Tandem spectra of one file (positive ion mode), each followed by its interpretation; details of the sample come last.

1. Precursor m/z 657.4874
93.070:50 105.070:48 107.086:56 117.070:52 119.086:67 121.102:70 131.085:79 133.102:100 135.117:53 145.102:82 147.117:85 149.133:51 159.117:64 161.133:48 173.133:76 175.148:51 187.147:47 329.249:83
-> Ion formula C44H65O4+; adduct and structure open. Likely class: Fatty Acyls. Confidence 0.95. RT 8.4 min.
Annotated peaks: 93.070: C7H9+; 105.070: C8H9+; 107.086: C8H11+; 117.070: C9H9+; 119.086: C9H11+; 121.102: C9H13+; 131.085: C10H11+; 133.102: C10H13+; 135.117: C10H15+; 145.102: C11H13+; 147.117: C11H15+; 149.133: C11H17+; 159.117: C12H15+; 161.133: C12H17+; 173.133: C13H17+; 175.148: C13H19+; 329.249: C22H33O2+

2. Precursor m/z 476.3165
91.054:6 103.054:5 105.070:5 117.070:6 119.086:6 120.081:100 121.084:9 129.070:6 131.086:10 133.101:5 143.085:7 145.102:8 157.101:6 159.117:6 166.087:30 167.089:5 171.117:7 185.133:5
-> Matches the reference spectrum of FA 22:6 amide of phenylalanine: C31H41NO3, ion [M+H]+. Class: N-acyl amide. RT 8.4 min.
Annotated peaks: 91.054: C7H7+; 103.054: C8H7+; 105.070: C8H9+; 117.070: C9H9+; 119.086: C9H11+; 120.081: C8H10N+; 129.070: C10H9+; 131.086: C10H11+; 133.101: C10H13+; 143.085: C11H11+; 145.102: C11H13+; 157.101: C12H13+; 159.117: C12H15+; 166.087: C9H12NO2+; 171.117: C13H15+; 185.133: C14H17+

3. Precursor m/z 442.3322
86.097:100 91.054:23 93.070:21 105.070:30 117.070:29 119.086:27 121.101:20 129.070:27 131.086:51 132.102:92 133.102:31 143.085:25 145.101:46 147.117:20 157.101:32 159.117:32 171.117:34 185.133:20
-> Ion C28H44NO3+, likely [M+H]+ of C28H43NO3; structure open. Likely class: Carboxylic acids and derivatives. Confidence 0.92. RT 8.4 min.
Annotated peaks: 86.097: C5H12N+; 91.054: C7H7+; 93.070: C7H9+; 105.070: C8H9+; 117.070: C9H9+; 119.086: C9H11+; 121.101: C9H13+; 129.070: C10H9+; 131.086: C10H11+; 132.102: C6H14NO2+; 133.102: C10H13+; 143.085: C11H11+; 145.101: C11H13+; 147.117: C11H15+; 157.101: C12H13+; 159.117: C12H15+; 171.117: C13H15+; 185.133: C14H17+

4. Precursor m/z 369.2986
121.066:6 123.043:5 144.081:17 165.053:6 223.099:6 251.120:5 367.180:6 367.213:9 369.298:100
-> Unassigned. RT 8.6 min.

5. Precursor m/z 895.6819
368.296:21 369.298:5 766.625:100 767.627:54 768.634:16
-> Unassigned. RT 8.8 min.

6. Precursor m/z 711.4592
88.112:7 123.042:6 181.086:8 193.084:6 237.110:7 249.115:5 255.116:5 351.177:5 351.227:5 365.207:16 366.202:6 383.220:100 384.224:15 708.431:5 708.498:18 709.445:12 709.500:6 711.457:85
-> No annotation. RT 9.2 min.

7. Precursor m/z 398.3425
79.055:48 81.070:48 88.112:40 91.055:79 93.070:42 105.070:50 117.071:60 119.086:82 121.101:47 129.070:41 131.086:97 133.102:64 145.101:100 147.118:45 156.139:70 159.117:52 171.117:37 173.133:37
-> Lipid *NCCCCC with * = one 22:6 acyl chain (C27H43NO, [M+H]+), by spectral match. The chain is known only by its carbons and double bonds. RT 9.2 min.
Annotated peaks: 79.055: C6H7+; 81.070: C6H9+; 88.112: C5H14N+; 91.055: C7H7+; 93.070: C7H9+; 105.070: C8H9+; 117.071: C9H9+; 119.086: C9H11+; 121.101: C9H13+; 129.070: C10H9+; 131.086: C10H11+; 133.102: C10H13+; 145.101: C11H13+; 147.118: C11H15+; 156.139: C9H18NO+; 159.117: C12H15+; 171.117: C13H15+; 173.133: C13H17+

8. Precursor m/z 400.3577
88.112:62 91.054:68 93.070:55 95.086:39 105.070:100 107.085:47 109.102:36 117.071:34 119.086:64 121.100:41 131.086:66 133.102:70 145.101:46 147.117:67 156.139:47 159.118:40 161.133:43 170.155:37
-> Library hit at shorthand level: *NCCCCC with * = one 22:5 acyl chain | C27H45NO | [M+H]+. RT 9.2 min.
Annotated peaks: 88.112: C5H14N+; 91.054: C7H7+; 93.070: C7H9+; 95.086: C7H11+; 105.070: C8H9+; 107.085: C8H11+; 109.102: C8H13+; 117.071: C9H9+; 119.086: C9H11+; 131.086: C10H11+; 133.102: C10H13+; 145.101: C11H13+; 147.117: C11H15+; 156.139: C9H18NO+; 159.118: C12H15+; 161.133: C12H17+; 170.155: C10H20NO+

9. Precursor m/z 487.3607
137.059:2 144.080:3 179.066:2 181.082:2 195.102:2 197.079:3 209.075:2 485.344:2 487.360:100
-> No confident match or formula. RT 9.3 min.

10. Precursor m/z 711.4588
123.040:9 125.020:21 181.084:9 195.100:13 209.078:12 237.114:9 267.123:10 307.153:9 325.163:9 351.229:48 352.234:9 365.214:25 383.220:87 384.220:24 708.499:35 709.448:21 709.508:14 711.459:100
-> No annotation. RT 9.7 min.

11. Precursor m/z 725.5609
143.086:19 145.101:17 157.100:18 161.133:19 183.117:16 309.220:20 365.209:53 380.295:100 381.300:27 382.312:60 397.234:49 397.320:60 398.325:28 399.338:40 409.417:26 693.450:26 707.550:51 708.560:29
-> Formula C41H77N2O6P ([M+H]+), rings plus double bonds: 5. No structure assigned. RT 9.7 min.
Annotated peaks: 143.086: C11H11+; 145.101: C11H13+; 161.133: C12H17+; 183.117: C14H15+; 309.220: C15H34O4P+; 365.209: C17H34O6P+; 380.295: C26H38NO+; 382.312: C26H40NO+; 409.417: C26H53N2O+; 707.550: C41H76N2O5P+ loss of H2O; 708.560: C41H77N2O5P+•

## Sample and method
Mass spectrometer: maXis
Material: synthetic N-acyl amide mixture from C22:6 fatty acid
Run type: standard
Method: LC-MS/MS positive mode, maXis Q-ToF
Title: Synthetic mixtures of acyl amides
